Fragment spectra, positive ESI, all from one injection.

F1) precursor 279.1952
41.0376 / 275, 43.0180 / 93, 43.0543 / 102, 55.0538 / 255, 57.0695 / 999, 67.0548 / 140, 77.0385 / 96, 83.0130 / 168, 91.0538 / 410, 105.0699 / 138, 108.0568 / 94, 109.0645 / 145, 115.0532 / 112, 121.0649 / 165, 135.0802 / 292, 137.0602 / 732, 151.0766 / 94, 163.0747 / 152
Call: Ion C17H27O3+, likely [M+H]+ of C17H26O3; structure open. Estimated probability 0.96. It comes off at 7.1 min.
Fragment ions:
- 163.0747 C10H11O2+ (C7H16O lost)
- 137.0602 C8H9O2+ (C9H18O lost)
- 135.0802 C9H11O+ (C8H16O2 lost)
- 121.0649 C8H9O+ (C9H18O2 lost)
- 115.0532 C9H7+ (C8H20O3 lost)
- 109.0645 C7H9O+ (C10H18O2 lost)
- 105.0699 C8H9+ (C9H18O3 lost)
- 91.0538 C7H7+ (C10H20O3 lost)
- 83.0130 C4H3O2+ (C13H24O lost)
- 77.0385 C6H5+
- 67.0548 C5H7+
- 57.0695 C4H9+
- 55.0538 C4H7+
- 43.0543 C3H7+
- 43.0180 C2H3O+
- 41.0376 C3H5+

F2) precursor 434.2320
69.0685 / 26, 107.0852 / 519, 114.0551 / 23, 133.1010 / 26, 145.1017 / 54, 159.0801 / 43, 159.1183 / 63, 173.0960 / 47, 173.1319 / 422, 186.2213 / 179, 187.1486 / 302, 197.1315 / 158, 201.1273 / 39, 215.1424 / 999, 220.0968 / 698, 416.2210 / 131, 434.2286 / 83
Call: Ion formula C27H32NO4+; adduct and structure open. Likely class: Prenol lipids. Estimated probability 0.93. It comes off at 7.5 min.
Fragment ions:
- 434.2286 C27H32NO4+ (precursor)
- 416.2210 C27H30NO3+ (H2O lost)
- 220.0968 C12H14NO3+
- 215.1424 C15H19O+
- 197.1315 C15H17+
- 187.1486 C14H19+
- 173.1319 C13H17+
- 173.0960 C12H13O+
- 159.0801 C11H11O+
- 145.1017 C11H13+
- 107.0852 C8H11+

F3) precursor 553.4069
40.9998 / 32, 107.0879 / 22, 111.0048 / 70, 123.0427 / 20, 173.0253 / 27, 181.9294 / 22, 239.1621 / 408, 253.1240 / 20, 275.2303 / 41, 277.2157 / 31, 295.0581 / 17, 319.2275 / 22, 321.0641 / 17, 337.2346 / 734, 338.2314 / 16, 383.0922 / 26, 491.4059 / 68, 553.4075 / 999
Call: Ion C30H58NaO7+, likely [M+Na]+ of C30H58O7; structure open. Estimated probability 0.93. It comes off at 7.2 min.
Fragment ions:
- 553.4075 C30H58NaO7+ (precursor)
- 491.4059 C29H56NaO4+ (CH2O3 lost)
- 337.2346 C18H34NaO4+
- 277.2157 C18H29O2+
- 239.1621 C12H24NaO3+
- 111.0048 C3H4NaO3+
- 40.9998 H2NaO+

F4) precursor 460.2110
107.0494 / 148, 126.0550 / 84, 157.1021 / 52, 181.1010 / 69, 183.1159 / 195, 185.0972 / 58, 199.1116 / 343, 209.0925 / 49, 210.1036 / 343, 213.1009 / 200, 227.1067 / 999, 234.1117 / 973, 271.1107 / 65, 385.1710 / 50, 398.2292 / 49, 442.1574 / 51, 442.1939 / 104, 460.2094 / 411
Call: Ion formula C28H30NO5+; adduct and structure open. Estimated probability 0.96. It comes off at 6.0 min.
Fragment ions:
- 460.2094 C28H30NO5+ (precursor)
- 271.1107 C20H15O+ (C8H15NO4 lost)
- 234.1117 C13H16NO3+
- 227.1067 C15H15O2+
- 210.1036 C15H14O+•
- 199.1116 C14H15O+
- 183.1159 C14H15+
- 181.1010 C14H13+
- 157.1021 C12H13+
- 126.0550 C6H8NO2+
- 107.0494 C7H7O+

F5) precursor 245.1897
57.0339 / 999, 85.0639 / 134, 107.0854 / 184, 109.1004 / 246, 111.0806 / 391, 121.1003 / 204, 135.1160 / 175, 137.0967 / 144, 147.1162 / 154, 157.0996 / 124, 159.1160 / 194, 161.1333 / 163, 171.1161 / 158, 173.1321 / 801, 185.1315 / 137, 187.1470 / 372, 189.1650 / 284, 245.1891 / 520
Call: Ion formula C17H25O+; adduct and structure open. Estimated probability 0.97. It comes off at 8.3 min.
Fragment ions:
- 245.1891 C17H25O+ (precursor)
- 185.1315 C14H17+ (C3H8O lost)
- 173.1321 C13H17+ (C4H8O lost)
- 171.1161 C13H15+ (C4H10O lost)
- 161.1333 C12H17+ (C5H8O lost)
- 159.1160 C12H15+ (C5H10O lost)
- 147.1162 C11H15+ (C6H10O lost)
- 137.0967 C9H13O+ (C8H12 lost)
- 135.1160 C10H15+ (C7H10O lost)
- 121.1003 C9H13+ (C8H12O lost)
- 111.0806 C7H11O+ (C10H14 lost)
- 109.1004 C8H13+ (C9H12O lost)
- 107.0854 C8H11+ (C9H14O lost)
- 85.0639 C5H9O+ (C12H16 lost)
- 57.0339 C3H5O+ (C14H20 lost)

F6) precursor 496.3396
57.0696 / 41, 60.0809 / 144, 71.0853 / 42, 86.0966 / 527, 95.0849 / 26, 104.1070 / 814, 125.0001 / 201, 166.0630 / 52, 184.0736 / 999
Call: Lipid: LPC 16:0 (C24H50NO7P, [M+H]+). It comes off at 7.0 min.
Fragment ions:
- 184.0736 C5H15NO4P+
- 166.0630 C5H13NO3P+
- 125.0001 C2H6O4P+
- 104.1070 C5H14NO+
- 86.0966 C5H12N+
- 71.0853 C5H11+
- 60.0809 C3H10N+
- 57.0696 C4H9+

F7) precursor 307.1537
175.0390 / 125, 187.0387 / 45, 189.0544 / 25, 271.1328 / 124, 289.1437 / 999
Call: Ion C17H23O5+, likely [M+H]+ of C17H22O5; structure open. Estimated probability 0.96. It comes off at 6.2 min.
Fragment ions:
- 289.1437 C17H21O4+ (H2O lost)
- 271.1328 C17H19O3+ (2 H2O lost)
- 175.0390 C10H7O3+ (C7H16O2 lost)

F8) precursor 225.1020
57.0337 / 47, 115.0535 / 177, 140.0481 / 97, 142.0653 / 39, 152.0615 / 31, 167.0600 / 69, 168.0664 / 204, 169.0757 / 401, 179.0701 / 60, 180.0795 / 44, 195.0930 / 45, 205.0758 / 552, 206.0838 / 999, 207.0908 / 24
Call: Ion formula C14H13N2O+; adduct and structure open. Estimated probability 1.00. It comes off at 6.3 min.
Fragment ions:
- 206.0838 C14H10N2+•
- 169.0757 C11H9N2+ (C3H4O lost)
- 167.0600 C11H7N2+ (C3H6O lost)
- 115.0535 C9H7+ (C5H6N2O lost)
- 57.0337 C3H5O+ (C11H8N2 lost)

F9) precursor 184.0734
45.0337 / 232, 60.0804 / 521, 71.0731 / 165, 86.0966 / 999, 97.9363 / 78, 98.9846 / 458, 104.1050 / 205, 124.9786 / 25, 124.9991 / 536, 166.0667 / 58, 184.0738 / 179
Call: Ion formula C5H15NO4P+; adduct and structure open. May be an in-source fragment. Estimated probability 1.00. It comes off at 6.8 min.
Fragment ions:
- 184.0738 C5H15NO4P+ (precursor)
- 124.9991 C2H6O4P+ (C3H9N lost)
- 98.9846 H4O4P+ (C5H11N lost)
- 86.0966 C5H12N+ (H3PO4 lost)
- 60.0804 C3H10N+ (C2H5O4P lost)
- 45.0337 C2H5O+ (C3H10NO3P lost)

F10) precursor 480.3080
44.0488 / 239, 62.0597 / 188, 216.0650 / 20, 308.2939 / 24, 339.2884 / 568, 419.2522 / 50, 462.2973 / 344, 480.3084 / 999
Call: lysophosphatidylethanolamine; LPE 18:1; C23H46NO7P; [M+H]+. It comes off at 7.2 min.
Fragment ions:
- 480.3084 C23H47NO7P+ (precursor)
- 462.2973 C23H45NO6P+ (H2O lost)
- 339.2884 C21H39O3+ (C2H8NO4P lost)
- 308.2939 C20H38NO+ (C3H9O6P lost)
- 62.0597 C2H8NO+
- 44.0488 C2H6N+

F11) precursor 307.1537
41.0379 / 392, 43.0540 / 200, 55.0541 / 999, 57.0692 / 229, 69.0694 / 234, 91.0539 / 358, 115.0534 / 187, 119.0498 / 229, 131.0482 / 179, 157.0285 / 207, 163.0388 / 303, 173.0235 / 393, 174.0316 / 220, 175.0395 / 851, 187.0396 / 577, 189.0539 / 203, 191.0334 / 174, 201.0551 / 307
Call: Ion C17H23O5+, likely [M+H]+ of C17H22O5; structure open. Estimated probability 0.92. It comes off at 7.3 min.
Fragment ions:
- 191.0334 C10H7O4+ (C7H16O lost)
- 189.0539 C11H9O3+ (C6H14O2 lost)
- 175.0395 C10H7O3+ (C7H16O2 lost)
- 174.0316 C10H6O3+•
- 163.0388 C9H7O3+ (C8H16O2 lost)
- 131.0482 C9H7O+ (C8H16O4 lost)
- 119.0498 C8H7O+ (C9H16O4 lost)
- 115.0534 C9H7+ (C8H16O5 lost)
- 91.0539 C7H7+
- 69.0694 C5H9+
- 57.0692 C4H9+
- 55.0541 C4H7+
- 43.0540 C3H7+
- 41.0379 C3H5+
Ranked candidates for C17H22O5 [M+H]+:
- CCCCCCCC1CC2=CC(=O)C(C(=O)O)=C(O)C2=CO1 (0.15)
- not listed (0.85)

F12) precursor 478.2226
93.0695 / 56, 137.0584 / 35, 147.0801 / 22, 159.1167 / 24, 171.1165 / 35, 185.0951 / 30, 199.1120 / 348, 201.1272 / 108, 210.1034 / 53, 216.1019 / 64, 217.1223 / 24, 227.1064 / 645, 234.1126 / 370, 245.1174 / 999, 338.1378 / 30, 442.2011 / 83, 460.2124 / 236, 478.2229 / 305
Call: Ion formula C28H32NO6+; adduct and structure open. Estimated probability 0.91. It comes off at 5.7 min.
Fragment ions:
- 478.2229 C28H32NO6+ (precursor)
- 460.2124 C28H30NO5+ (H2O lost)
- 442.2011 C28H28NO4+ (2 H2O lost)
- 245.1174 C15H17O3+
- 234.1126 C13H16NO3+
- 227.1064 C15H15O2+
- 216.1019 C13H14NO2+
- 201.1272 C14H17O+
- 199.1120 C14H15O+
- 93.0695 C7H9+

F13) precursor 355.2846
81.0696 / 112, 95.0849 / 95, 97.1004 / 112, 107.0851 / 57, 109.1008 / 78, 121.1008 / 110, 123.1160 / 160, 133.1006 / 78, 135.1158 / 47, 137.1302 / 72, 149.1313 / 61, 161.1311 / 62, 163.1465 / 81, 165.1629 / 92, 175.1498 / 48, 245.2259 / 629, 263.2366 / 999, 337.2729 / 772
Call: MG 18:2, C21H38O4, [M+H]+ (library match). Compound class: monoacylglycerol. It comes off at 8.2 min.
Fragment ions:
- 337.2729 C21H37O3+ (H2O lost)
- 263.2366 C18H31O+ (C3H8O3 lost)
- 245.2259 C18H29+ (C3H10O4 lost)
- 165.1629 C12H21+ (C9H18O4 lost)
- 135.1158 C10H15+
- 133.1006 C10H13+
- 123.1160 C9H15+
- 121.1008 C9H13+
- 109.1008 C8H13+
- 107.0851 C8H11+
- 97.1004 C7H13+
- 95.0849 C7H11+
- 81.0696 C6H9+

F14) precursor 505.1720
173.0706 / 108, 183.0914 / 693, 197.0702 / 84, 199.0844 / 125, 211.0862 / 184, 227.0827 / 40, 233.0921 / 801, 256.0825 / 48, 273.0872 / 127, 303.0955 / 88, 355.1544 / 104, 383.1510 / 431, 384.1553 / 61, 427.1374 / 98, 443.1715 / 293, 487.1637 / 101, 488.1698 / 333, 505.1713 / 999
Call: Ion C26H25N4O7+, likely [M+H]+ of C26H24N4O7; structure open. Likely class: Carboxylic acids and derivatives. Estimated probability 0.95. It comes off at 6.3 min.
Fragment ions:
- 505.1713 C26H25N4O7+ (precursor)
- 488.1698 C26H24N4O6+•
- 443.1715 C25H23N4O4+ (CH2O3 lost)
- 427.1374 C21H21N3O7+•
- 383.1510 C23H19N4O2+ (C3H6O5 lost)
- 273.0872 C14H13N2O4+
- 233.0921 C12H13N2O3+
- 211.0862 C13H11N2O+
- 199.0844 C9H13NO4+•
- 197.0702 C12H9N2O+
- 183.0914 C12H11N2+
- 173.0706 C10H9N2O+
Ranked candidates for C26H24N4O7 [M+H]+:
- Tryptoquialanine B, CC(=O)OC(C)c1nc2ccccc2c(=O)n1C1CC2(OC1=O)c1ccccc1N1C(=O)C(C)N(O)C12 (0.17)
- not listed (0.83)

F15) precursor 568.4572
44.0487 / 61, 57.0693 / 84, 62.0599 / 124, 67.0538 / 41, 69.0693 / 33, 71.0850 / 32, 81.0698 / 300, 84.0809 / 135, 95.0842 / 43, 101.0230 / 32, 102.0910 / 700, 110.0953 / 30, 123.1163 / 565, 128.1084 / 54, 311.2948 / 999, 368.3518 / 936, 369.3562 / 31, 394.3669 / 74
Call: Ion C33H62NO6+, likely [M+H]+ of C33H61NO6; structure open. Likely class: Fatty Acyls. Estimated probability 0.96. It comes off at 8.8 min.
Fragment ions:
- 394.3669 C25H48NO2+ (C8H14O4 lost)
- 368.3518 C23H46NO2+
- 311.2948 C20H39O2+
- 123.1163 C9H15+
- 102.0910 C5H12NO+
- 84.0809 C5H10N+
- 81.0698 C6H9+
- 67.0538 C5H7+
- 62.0599 C2H8NO+
- 57.0693 C4H9+
- 44.0487 C2H6N+
Ranked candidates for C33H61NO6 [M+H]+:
- CCCCCCCCCCCCCCCCCC(=O)OCCN1C(C)(C)CC(OC(=O)CCC(=O)O)CC1(C)C (in silico) (0.22)
- not listed (0.78)

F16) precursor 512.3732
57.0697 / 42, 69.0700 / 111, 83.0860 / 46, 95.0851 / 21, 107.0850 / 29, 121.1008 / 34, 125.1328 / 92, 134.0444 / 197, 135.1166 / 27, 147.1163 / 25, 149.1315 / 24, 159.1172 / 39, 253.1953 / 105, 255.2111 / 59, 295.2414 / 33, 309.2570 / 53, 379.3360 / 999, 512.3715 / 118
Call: Ion formula C32H50NO4+; adduct and structure open. Likely class: Steroids and steroid derivatives. Estimated probability 0.94. It comes off at 8.6 min.
Fragment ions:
- 512.3715 C32H50NO4+ (precursor)
- 379.3360 C28H43+ (C4H7NO4 lost)
- 309.2570 C23H33+
- 255.2111 C19H27+
- 253.1953 C19H25+
- 134.0444 C4H8NO4+
- 125.1328 C9H17+
- 83.0860 C6H11+
- 69.0700 C5H9+
- 57.0697 C4H9+

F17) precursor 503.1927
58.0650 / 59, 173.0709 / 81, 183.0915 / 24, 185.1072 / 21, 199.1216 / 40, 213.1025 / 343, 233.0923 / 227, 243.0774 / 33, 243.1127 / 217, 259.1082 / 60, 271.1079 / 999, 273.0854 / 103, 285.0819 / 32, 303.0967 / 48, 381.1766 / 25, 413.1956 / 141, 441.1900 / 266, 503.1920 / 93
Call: Ion C27H27N4O6+, likely [M+H]+ of C27H26N4O6; structure open. Likely class: Carboxylic acids and derivatives. Estimated probability 0.92. It comes off at 6.2 min.
Fragment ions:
- 503.1920 C27H27N4O6+ (precursor)
- 413.1956 C25H25N4O2+ (C2H2O4 lost)
- 303.0967 C15H15N2O5+
- 271.1079 C15H15N2O3+
- 259.1082 C14H15N2O3+
- 243.1127 C14H15N2O2+
- 233.0923 C12H13N2O3+
- 213.1025 C13H13N2O+
- 173.0709 C10H9N2O+
- 58.0650 C3H8N+
Ranked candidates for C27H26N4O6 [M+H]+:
- CC(=O)OC(C)c1nc2ccccc2c(=O)n1C1CC2(OC1=O)c1ccccc1N1C(=O)C(C)(C)NC12 (0.35)
- not listed (0.65)

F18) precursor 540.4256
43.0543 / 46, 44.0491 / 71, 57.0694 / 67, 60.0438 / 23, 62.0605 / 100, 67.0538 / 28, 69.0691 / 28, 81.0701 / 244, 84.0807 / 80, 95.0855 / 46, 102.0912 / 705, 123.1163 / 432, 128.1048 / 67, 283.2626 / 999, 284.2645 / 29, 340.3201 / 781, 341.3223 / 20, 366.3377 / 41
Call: Ion formula C31H58NO6+; adduct and structure open. Likely class: Fatty Acyls. Estimated probability 0.99. It comes off at 8.2 min.
Fragment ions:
- 340.3201 C21H42NO2+
- 283.2626 C18H35O2+
- 123.1163 C9H15+
- 102.0912 C5H12NO+
- 95.0855 C7H11+
- 84.0807 C5H10N+
- 81.0701 C6H9+
- 62.0605 C2H8NO+
- 57.0694 C4H9+
- 44.0491 C2H6N+
- 43.0543 C3H7+

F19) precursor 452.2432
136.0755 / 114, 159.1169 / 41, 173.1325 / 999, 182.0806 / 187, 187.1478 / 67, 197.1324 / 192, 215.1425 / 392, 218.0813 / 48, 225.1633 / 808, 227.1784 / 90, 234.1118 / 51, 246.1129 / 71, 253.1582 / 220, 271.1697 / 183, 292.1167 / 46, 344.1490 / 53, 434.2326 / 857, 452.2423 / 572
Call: Ion formula C27H34NO5+; adduct and structure open. Likely class: Carboxylic acids and derivatives. Estimated probability 0.94. It comes off at 7.0 min.
Fragment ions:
- 452.2423 C27H34NO5+ (precursor)
- 434.2326 C27H32NO4+ (H2O lost)
- 344.1490 C19H22NO5+ (C8H12 lost)
- 271.1697 C18H23O2+ (C9H11NO3 lost)
- 253.1582 C18H21O+ (C9H13NO4 lost)
- 246.1129 C14H16NO3+
- 234.1118 C13H16NO3+
- 227.1784 C17H23+
- 225.1633 C17H21+
- 218.0813 C12H12NO3+
- 215.1425 C15H19O+
- 197.1324 C15H17+
- 187.1478 C14H19+
- 182.0806 C9H12NO3+
- 173.1325 C13H17+
- 159.1169 C12H15+
- 136.0755 C8H10NO+

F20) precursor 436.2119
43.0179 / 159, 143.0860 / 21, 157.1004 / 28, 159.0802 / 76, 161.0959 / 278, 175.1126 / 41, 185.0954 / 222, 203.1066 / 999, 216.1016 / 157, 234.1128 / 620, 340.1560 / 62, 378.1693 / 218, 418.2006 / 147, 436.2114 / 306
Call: Ion formula C26H30NO5+; adduct and structure open. Estimated probability 0.99. It comes off at 5.9 min.
Fragment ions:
- 436.2114 C26H30NO5+ (precursor)
- 418.2006 C26H28NO4+ (H2O lost)
- 378.1693 C23H24NO4+ (C3H6O lost)
- 234.1128 C13H16NO3+
- 216.1016 C13H14NO2+
- 203.1066 C13H15O2+
- 185.0954 C13H13O+
- 175.1126 C12H15O+
- 161.0959 C11H13O+
- 159.0802 C11H11O+
- 43.0179 C2H3O+

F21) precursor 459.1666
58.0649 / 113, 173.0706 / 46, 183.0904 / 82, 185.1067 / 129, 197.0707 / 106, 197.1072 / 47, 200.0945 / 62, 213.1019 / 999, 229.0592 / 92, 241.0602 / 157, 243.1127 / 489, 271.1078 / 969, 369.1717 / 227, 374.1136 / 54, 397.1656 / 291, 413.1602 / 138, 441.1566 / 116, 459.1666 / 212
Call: Ion formula C25H23N4O5+; adduct and structure open. Likely class: Carboxylic acids and derivatives. Estimated probability 0.99. It comes off at 6.6 min.
Fragment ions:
- 459.1666 C25H23N4O5+ (precursor)
- 441.1566 C25H21N4O4+ (H2O lost)
- 413.1602 C24H21N4O3+ (CH2O2 lost)
- 397.1656 C24H21N4O2+ (CH2O3 lost)
- 374.1136 C21H16N3O4+ (C4H7NO lost)
- 369.1717 C23H21N4O+ (C2H2O4 lost)
- 271.1078 C15H15N2O3+ (C10H8N2O2 lost)
- 243.1127 C14H15N2O2+
- 241.0602 C13H9N2O3+
- 213.1019 C13H13N2O+
- 197.1072 C13H13N2+
- 197.0707 C12H9N2O+
- 185.1067 C12H13N2+
- 173.0706 C10H9N2O+
- 58.0649 C3H8N+
Ranked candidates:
- CC(=O)c1nc2ccccc2c(=O)n1C1CC2(OC1=O)c1ccccc1N1C(=O)C(C)(C)NC12 as [M+H]+ (0.08)
- CC(=O)c1nc2ccccc2c(=O)n1C(CC1(O)c2ccccc2N2C(=O)C(C)(C)NC21)C(=O)O as [M+H-H2O]+ (0.04)
- not listed (0.88)

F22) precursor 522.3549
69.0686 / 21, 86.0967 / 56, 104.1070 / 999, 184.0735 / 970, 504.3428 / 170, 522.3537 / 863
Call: Fragments are those of a lysophosphatidylcholine. Mass fits LPC 18:1, C26H52NO7P, as [M+H]+. It comes off at 7.3 min.
Fragment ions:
- 522.3537 C26H53NO7P+ (precursor)
- 184.0735 C5H15NO4P+
- 104.1070 C5H14NO+
- 86.0967 C5H12N+

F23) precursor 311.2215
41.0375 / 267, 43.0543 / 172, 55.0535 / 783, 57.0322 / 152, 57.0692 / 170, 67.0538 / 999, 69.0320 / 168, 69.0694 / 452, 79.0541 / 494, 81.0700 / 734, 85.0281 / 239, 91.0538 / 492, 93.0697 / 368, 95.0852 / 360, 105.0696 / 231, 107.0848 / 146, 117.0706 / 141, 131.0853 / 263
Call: Ion formula C18H31O4+; adduct and structure open. Estimated probability 1.00. It comes off at 6.1 min.
Fragment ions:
- 131.0853 C10H11+ (C8H20O4 lost)
- 117.0706 C9H9+ (C9H22O4 lost)
- 107.0848 C8H11+
- 105.0696 C8H9+
- 95.0852 C7H11+
- 93.0697 C7H9+
- 91.0538 C7H7+
- 85.0281 C4H5O2+
- 81.0700 C6H9+
- 79.0541 C6H7+
- 69.0694 C5H9+
- 67.0538 C5H7+
- 57.0692 C4H9+
- 55.0535 C4H7+
- 43.0543 C3H7+
Ranked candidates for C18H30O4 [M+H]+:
- Sterebin A, CC(=O)C=CC1C(C)(O)C(O)C(O)C2C(C)(C)CCCC21C (0.23)
- not listed (0.77)

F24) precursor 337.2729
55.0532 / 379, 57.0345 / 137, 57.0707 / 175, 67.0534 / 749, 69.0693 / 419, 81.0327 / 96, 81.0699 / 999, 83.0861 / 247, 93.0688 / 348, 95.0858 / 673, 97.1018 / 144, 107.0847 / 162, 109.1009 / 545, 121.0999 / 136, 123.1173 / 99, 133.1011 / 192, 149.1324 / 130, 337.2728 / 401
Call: Lipid MG 18:2 (C21H38O4, [M+H-H2O]+); chains and positions are not fixed. Estimated probability 0.90. It comes off at 6.8 min.
Fragment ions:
- 337.2728 C21H37O3+ (precursor)
- 149.1324 C11H17+ (C10H20O3 lost)
- 133.1011 C10H13+
- 123.1173 C9H15+
- 109.1009 C8H13+
- 107.0847 C8H11+
- 97.1018 C7H13+
- 95.0858 C7H11+
- 83.0861 C6H11+
- 81.0699 C6H9+
- 81.0327 C5H5O+
- 69.0693 C5H9+
- 67.0534 C5H7+
- 57.0707 C4H9+
- 55.0532 C4H7+

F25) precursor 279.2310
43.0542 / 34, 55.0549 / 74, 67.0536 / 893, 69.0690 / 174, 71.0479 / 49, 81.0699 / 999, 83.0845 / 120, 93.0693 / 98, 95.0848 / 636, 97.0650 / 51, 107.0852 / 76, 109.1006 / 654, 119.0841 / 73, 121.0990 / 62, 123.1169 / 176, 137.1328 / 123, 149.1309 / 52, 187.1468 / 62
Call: Ion formula C18H31O2+; adduct and structure open. Likely class: Fatty Acyls. Estimated probability 1.00. It comes off at 8.4 min.
Fragment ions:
- 137.1328 C10H17+ (C8H14O2 lost)
- 123.1169 C9H15+ (C9H16O2 lost)
- 109.1006 C8H13+ (C10H18O2 lost)
- 107.0852 C8H11+ (C10H20O2 lost)
- 97.0650 C6H9O+ (C12H22O lost)
- 95.0848 C7H11+ (C11H20O2 lost)
- 93.0693 C7H9+ (C11H22O2 lost)
- 83.0845 C6H11+ (C12H20O2 lost)
- 81.0699 C6H9+ (C12H22O2 lost)
- 69.0690 C5H9+
- 67.0536 C5H7+
- 55.0549 C4H7+

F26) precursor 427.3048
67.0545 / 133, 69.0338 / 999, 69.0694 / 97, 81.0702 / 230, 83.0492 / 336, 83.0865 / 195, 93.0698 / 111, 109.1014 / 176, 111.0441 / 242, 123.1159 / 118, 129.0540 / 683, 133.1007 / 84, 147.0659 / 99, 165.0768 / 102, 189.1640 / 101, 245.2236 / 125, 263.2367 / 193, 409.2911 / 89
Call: Ion formula C24H43O6+; adduct and structure open. Likely class: Fatty Acyls. Estimated probability 0.98. It comes off at 7.5 min.
Fragment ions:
- 263.2367 C18H31O+ (C6H12O5 lost)
- 189.1640 C14H21+
- 147.0659 C6H11O4+
- 133.1007 C10H13+
- 129.0540 C6H9O3+
- 123.1159 C9H15+
- 111.0441 C6H7O2+
- 109.1014 C8H13+
- 93.0698 C7H9+
- 83.0492 C5H7O+
- 81.0702 C6H9+
- 69.0694 C5H9+
- 69.0338 C4H5O+
- 67.0545 C5H7+

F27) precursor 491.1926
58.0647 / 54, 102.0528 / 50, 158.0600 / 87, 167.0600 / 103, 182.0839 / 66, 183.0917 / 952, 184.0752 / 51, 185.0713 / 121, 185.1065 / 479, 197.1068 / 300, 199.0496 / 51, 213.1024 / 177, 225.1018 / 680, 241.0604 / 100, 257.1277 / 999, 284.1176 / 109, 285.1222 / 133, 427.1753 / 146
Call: Ion C26H27N4O6+, likely [M+H]+ of C26H26N4O6; structure open. Likely class: Carboxylic acids and derivatives. Estimated probability 0.98. It comes off at 6.4 min.
Fragment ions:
- 427.1753 C25H23N4O3+ (CH2O2 + H2O lost)
- 285.1222 C16H17N2O3+
- 284.1176 C19H14N3+
- 257.1277 C15H17N2O2+
- 241.0604 C13H9N2O3+
- 225.1018 C14H13N2O+
- 213.1024 C13H13N2O+
- 199.0496 C11H7N2O2+
- 197.1068 C13H13N2+
- 185.1065 C12H13N2+
- 185.0713 C11H9N2O+
- 184.0752 C12H10NO+
- 183.0917 C12H11N2+
- 167.0600 C11H7N2+
- 158.0600 C10H8NO+
- 58.0647 C3H8N+

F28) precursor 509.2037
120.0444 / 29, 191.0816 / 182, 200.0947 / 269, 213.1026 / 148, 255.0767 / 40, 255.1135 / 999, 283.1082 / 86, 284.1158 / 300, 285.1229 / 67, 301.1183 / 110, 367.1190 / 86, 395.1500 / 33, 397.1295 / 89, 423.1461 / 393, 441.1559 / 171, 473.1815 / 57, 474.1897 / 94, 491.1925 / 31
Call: Ion C26H29N4O7+, likely [M+H]+ of C26H28N4O7; structure open. Likely class: Carboxylic acids and derivatives. Estimated probability 0.94. It comes off at 6.1 min.
Fragment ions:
- 473.1815 C26H25N4O5+ (2 H2O lost)
- 441.1559 C25H21N4O4+ (CH8O3 lost)
- 423.1461 C25H19N4O3+ (CH10O4 lost)
- 397.1295 C23H17N4O3+ (C3H12O4 lost)
- 301.1183 C16H17N2O4+
- 285.1229 C16H17N2O3+
- 284.1158 C16H16N2O3+•
- 283.1082 C16H15N2O3+
- 255.1135 C15H15N2O2+
- 213.1026 C13H13N2O+
- 200.0947 C12H12N2O+•
- 191.0816 C10H11N2O2+
Ranked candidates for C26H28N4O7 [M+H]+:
- COC(=O)C(CC1(O)c2ccccc2N2C(=O)C(C)(C)N(O)C21)n1c(C(C)O)nc2ccccc2c1=O (in silico) (0.22)
- not listed (0.78)

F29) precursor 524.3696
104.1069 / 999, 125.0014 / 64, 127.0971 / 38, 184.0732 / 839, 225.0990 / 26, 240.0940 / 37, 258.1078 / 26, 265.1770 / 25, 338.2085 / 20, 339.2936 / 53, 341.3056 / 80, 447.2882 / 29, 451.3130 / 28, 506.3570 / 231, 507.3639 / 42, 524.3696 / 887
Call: Fragments are those of a lysophosphatidylcholine. Mass fits LPC 18:0, C26H54NO7P, as [M+H]+. It comes off at 7.7 min.
Fragment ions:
- 524.3696 C26H55NO7P+ (precursor)
- 341.3056 C21H41O3+ (C5H14NO4P lost)
- 184.0732 C5H15NO4P+
- 104.1069 C5H14NO+

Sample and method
Sample origin: Penicillium atrosanguineum
Instrument: 6545 Q-TOF LC/MS
Preparation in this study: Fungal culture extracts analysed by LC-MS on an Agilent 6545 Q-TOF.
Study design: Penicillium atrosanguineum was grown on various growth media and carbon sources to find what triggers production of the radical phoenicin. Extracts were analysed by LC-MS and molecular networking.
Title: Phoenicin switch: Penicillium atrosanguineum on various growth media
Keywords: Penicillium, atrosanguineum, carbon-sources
